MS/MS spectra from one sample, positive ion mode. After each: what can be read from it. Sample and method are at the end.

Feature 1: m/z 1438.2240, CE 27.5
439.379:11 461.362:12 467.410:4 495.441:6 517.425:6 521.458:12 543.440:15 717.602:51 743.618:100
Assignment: No annotation. RT = 18.7 min

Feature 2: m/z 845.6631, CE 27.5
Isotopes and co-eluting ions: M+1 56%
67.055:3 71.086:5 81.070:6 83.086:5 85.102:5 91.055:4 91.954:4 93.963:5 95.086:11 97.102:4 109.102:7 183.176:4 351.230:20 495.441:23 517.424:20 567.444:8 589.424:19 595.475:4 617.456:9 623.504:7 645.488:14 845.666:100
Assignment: Best ion formula, uncertain: C53H90NaO6+. RT = 19.1 min.
Peaks: 845.666 C53H90NaO6+ (precursor); 645.488 C41H66NaO4+; 617.456 C39H62NaO4+; 589.424 C37H58NaO4+; 183.176 C12H23O+; 109.102 C8H13+; 97.102 C7H13+; 95.086 C7H11+; 91.055 C7H7+; 85.102 C6H13+; 83.086 C6H11+; 81.070 C6H9+; 71.086 C5H11+; 67.055 C5H7+

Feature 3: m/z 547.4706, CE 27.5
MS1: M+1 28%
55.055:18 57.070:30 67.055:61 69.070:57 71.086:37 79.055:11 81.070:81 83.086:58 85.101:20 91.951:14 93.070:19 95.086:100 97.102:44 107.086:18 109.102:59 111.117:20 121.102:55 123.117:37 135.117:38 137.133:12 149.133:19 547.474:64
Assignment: Ion formula C35H63O4+; adduct and structure open. RT = 18.7 min.
Peaks: 547.474 C35H63O4+ (precursor); 149.133 C11H17+; 137.133 C10H17+; 135.117 C10H15+; 123.117 C9H15+; 121.102 C9H13+; 111.117 C8H15+; 109.102 C8H13+; 107.086 C8H11+; 97.102 C7H13+; 95.086 C7H11+; 93.070 C7H9+; 85.101 C6H13+; 83.086 C6H11+; 81.070 C6H9+; 79.055 C6H7+; 71.086 C5H11+; 69.070 C5H9+; 67.055 C5H7+; 57.070 C4H9+; 55.055 C4H7+

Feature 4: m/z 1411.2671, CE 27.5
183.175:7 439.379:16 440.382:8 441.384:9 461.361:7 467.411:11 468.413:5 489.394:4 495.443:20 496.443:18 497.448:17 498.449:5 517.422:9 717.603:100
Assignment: Unknown. RT = 18.8 min

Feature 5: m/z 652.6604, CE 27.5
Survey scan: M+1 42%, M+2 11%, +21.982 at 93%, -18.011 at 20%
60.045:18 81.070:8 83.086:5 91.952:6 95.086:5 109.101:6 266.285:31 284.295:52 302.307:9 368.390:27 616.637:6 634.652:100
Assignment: Ion C42H86NO3+, likely [M+H]+ of C42H85NO3; structure open. RT = 18.5 min.
Peaks: 634.652 C42H84NO2+; 616.637 C42H82NO+; 368.390 C24H50NO+; 302.307 C18H40NO2+; 284.295 C18H38NO+; 266.285 C18H36N+; 109.101 C8H13+; 95.086 C7H11+; 83.086 C6H11+; 81.070 C6H9+; 60.045 C2H6NO+

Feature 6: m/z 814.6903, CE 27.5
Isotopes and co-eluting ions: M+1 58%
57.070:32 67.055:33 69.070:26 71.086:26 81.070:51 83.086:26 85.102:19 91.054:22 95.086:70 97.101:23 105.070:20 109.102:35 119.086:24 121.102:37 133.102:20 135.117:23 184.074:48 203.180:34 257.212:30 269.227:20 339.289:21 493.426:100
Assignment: triacylglycerol; TG 48:5; C51H88O6; [M+NH4]+. RT = 18.6 min.
Peaks: 493.426 C31H57O4+; 339.289 C21H39O3+; 269.227 C20H29+; 257.212 C15H29O3+; 203.180 C15H23+; 135.117 C10H15+; 133.102 C10H13+; 121.102 C9H13+; 119.086 C9H11+; 109.102 C8H13+; 105.070 C8H9+; 97.101 C7H13+; 95.086 C7H11+; 91.054 C7H7+; 85.102 C6H13+; 83.086 C6H11+; 81.070 C6H9+; 71.086 C5H11+; 69.070 C5H9+; 67.055 C5H7+; 57.070 C4H9+

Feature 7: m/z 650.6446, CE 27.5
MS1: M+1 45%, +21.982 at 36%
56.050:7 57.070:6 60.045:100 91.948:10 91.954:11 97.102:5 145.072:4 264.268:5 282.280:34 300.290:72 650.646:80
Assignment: Ion formula C42H84NO3+; adduct and structure open. RT = 18.5 min.
Peaks: 650.646 C42H84NO3+ (precursor); 300.290 C18H38NO2+; 282.280 C18H36NO+; 264.268 C18H34N+; 97.102 C7H13+; 60.045 C2H6NO+; 57.070 C4H9+; 56.050 C3H6N+

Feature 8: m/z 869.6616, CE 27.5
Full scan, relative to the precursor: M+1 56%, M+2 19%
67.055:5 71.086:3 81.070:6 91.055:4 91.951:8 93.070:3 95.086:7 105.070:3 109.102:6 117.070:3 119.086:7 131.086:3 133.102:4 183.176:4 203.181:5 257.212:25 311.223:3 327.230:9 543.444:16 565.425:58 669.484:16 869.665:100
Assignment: Best ion formula, uncertain: C55H90NaO6+. RT = 18.4 min.
Peaks: 869.665 C55H90NaO6+ (precursor); 669.484 C43H66NaO4+; 327.230 C20H32NaO2+; 257.212 C15H29O3+; 203.181 C15H23+; 183.176 C12H23O+; 133.102 C10H13+; 131.086 C10H11+; 119.086 C9H11+; 117.070 C9H9+; 109.102 C8H13+; 105.070 C8H9+; 95.086 C7H11+; 93.070 C7H9+; 91.055 C7H7+; 81.070 C6H9+; 71.086 C5H11+; 67.055 C5H7+

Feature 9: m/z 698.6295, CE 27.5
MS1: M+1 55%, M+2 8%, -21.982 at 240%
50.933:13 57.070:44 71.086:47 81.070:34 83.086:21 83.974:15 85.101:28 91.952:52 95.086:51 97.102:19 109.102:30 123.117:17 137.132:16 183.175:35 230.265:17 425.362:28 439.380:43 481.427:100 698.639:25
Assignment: Best ion formula, uncertain: C42H84NO6+. RT = 18.3 min.
Peaks: 698.639 C42H84NO6+ (precursor); 481.427 C30H57O4+; 439.380 C27H51O4+; 425.362 C26H49O4+; 183.175 C12H23O+; 137.132 C10H17+; 123.117 C9H15+; 109.102 C8H13+; 97.102 C7H13+; 95.086 C7H11+; 85.101 C6H13+; 83.086 C6H11+; 81.070 C6H9+; 71.086 C5H11+; 57.070 C4H9+

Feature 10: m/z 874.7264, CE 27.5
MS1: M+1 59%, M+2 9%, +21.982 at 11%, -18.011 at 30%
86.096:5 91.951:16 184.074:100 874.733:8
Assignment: phosphatidylcholine; PC 42:0; C50H100NO8P; [M+H]+. Only the total of carbons and double bonds is known. RT = 19.2 min.
Peaks: 874.733 C50H101NO8P+ (precursor); 184.074 C5H15NO4P+; 86.096 C5H12N+

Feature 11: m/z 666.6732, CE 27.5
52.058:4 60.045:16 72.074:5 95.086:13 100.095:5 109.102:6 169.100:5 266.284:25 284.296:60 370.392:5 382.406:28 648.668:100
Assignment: Ion C43H88NO3+, likely [M+H]+ of C43H87NO3; structure open. RT = 18.6 min.
Peaks: 648.668 C43H86NO2+; 382.406 C25H52NO+; 284.296 C18H38NO+; 266.284 C18H36N+; 109.102 C8H13+; 95.086 C7H11+; 60.045 C2H6NO+

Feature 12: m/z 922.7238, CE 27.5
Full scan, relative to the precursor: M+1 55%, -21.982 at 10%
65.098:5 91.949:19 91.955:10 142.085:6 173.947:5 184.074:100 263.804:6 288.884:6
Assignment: Lipid: PC 46:4 (C54H100NO8P, [M+H]+). Sum composition; the individual chains are not resolved. RT = 18.4 min.
Peaks: 184.074 C5H15NO4P+

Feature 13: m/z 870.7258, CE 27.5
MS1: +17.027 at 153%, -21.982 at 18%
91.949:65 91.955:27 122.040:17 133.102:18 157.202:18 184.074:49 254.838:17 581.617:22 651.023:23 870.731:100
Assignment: Level 4: C51H101NO7P+. RT = 19.1 min.
Peaks: 870.731 C51H101NO7P+ (precursor); 184.074 C5H15NO4P+; 133.102 C10H13+

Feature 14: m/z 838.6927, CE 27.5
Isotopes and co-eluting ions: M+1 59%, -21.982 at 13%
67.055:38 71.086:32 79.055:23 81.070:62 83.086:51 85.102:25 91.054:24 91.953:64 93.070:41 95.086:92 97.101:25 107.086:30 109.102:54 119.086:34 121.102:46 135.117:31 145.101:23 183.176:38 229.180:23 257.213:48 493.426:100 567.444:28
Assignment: Ion C53H92NO6+, likely [M+NH4]+ of C53H88O6; structure open. Class: Glycerolipids. RT = 18.3 min.
Peaks: 567.444 C37H59O4+; 493.426 C31H57O4+; 257.213 C15H29O3+; 229.180 C13H25O3+; 183.176 C12H23O+; 145.101 C11H13+; 135.117 C10H15+; 121.102 C9H13+; 119.086 C9H11+; 109.102 C8H13+; 107.086 C8H11+; 97.101 C7H13+; 95.086 C7H11+; 93.070 C7H9+; 91.054 C7H7+; 85.102 C6H13+; 83.086 C6H11+; 81.070 C6H9+; 79.055 C6H7+; 71.086 C5H11+; 67.055 C5H7+

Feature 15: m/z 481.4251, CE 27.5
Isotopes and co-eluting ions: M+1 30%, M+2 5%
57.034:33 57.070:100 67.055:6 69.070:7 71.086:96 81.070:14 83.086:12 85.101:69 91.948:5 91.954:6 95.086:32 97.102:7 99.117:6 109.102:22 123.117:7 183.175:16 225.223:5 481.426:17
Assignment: Ion formula C30H57O4+; adduct and structure open. Possibly formed in the source. RT = 19.1 min.
Peaks: 481.426 C30H57O4+ (precursor); 225.223 C15H29O+; 183.175 C12H23O+; 123.117 C9H15+; 109.102 C8H13+; 99.117 C7H15+; 97.102 C7H13+; 95.086 C7H11+; 85.101 C6H13+; 83.086 C6H11+; 81.070 C6H9+; 71.086 C5H11+; 69.070 C5H9+; 67.055 C5H7+; 57.070 C4H9+; 57.034 C3H5O+

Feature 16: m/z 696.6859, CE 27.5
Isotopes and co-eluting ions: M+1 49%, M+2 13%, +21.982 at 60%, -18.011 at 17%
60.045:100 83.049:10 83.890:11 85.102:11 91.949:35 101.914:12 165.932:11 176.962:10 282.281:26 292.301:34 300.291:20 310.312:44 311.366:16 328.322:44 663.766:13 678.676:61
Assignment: [M+H]+ of Cer 44:0;O3, C44H89NO4. RT = 18.4 min.
Peaks: 678.676 C44H88NO3+; 328.322 C20H42NO2+; 311.366 C22H47+; 310.312 C20H40NO+; 300.291 C18H38NO2+; 292.301 C20H38N+; 282.281 C18H36NO+; 85.102 C6H13+; 83.049 C5H7O+; 60.045 C2H6NO+

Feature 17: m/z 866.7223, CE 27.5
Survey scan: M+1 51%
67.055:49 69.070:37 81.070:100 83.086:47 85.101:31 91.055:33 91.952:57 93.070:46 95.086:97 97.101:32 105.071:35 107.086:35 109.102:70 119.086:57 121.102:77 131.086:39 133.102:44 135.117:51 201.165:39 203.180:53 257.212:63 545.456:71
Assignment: Ion C55H96NO6+, likely [M+NH4]+ of C55H92O6; structure open. RT = 18.9 min.
Peaks: 545.456 C35H61O4+; 257.212 C15H29O3+; 203.180 C15H23+; 201.165 C15H21+; 135.117 C10H15+; 133.102 C10H13+; 131.086 C10H11+; 121.102 C9H13+; 119.086 C9H11+; 109.102 C8H13+; 107.086 C8H11+; 105.071 C8H9+; 97.101 C7H13+; 95.086 C7H11+; 93.070 C7H9+; 91.055 C7H7+; 85.101 C6H13+; 83.086 C6H11+; 81.070 C6H9+; 69.070 C5H9+; 67.055 C5H7+

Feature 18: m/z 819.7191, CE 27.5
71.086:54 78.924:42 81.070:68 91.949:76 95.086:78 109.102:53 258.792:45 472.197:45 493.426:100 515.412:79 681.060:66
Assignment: Ion formula C50H95N2O6+; adduct and structure open. This ion alone may not settle the call. RT = 19.1 min.
Peaks: 109.102 C8H13+; 95.086 C7H11+; 81.070 C6H9+; 71.086 C5H11+

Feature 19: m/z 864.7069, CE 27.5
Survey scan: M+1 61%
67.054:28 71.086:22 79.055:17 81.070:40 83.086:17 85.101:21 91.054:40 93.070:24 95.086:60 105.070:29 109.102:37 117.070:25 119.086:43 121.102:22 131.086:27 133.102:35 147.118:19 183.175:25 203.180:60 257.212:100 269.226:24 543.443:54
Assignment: Ion C55H94NO6+, likely [M+NH4]+ of C55H90O6; structure open. Class: Glycerolipids. RT = 18.4 min.
Peaks: 543.443 C35H59O4+; 269.226 C20H29+; 257.212 C15H29O3+; 203.180 C15H23+; 183.175 C12H23O+; 147.118 C11H15+; 133.102 C10H13+; 131.086 C10H11+; 121.102 C9H13+; 119.086 C9H11+; 117.070 C9H9+; 109.102 C8H13+; 105.070 C8H9+; 95.086 C7H11+; 93.070 C7H9+; 91.054 C7H7+; 85.101 C6H13+; 83.086 C6H11+; 81.070 C6H9+; 79.055 C6H7+; 71.086 C5H11+; 67.054 C5H7+

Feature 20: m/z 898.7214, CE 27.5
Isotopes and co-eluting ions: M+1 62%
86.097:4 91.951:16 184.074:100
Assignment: Lipid: PC 44:2 (C52H100NO8P, [M+H]+). Only the total of carbons and double bonds is known. RT = 18.5 min.
Peaks: 184.074 C5H15NO4P+; 86.097 C5H12N+

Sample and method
Species: Mus musculus
MS platform: Thermo Q Exactive Orbitrap
Study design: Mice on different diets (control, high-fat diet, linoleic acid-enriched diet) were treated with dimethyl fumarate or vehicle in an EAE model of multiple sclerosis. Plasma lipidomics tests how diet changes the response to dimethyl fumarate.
Treatment: vehicle
Medium: linoleic acid-enriched diet
Material: blood plasma
Sample metadata: sample source: Plasma; diet: LA
Data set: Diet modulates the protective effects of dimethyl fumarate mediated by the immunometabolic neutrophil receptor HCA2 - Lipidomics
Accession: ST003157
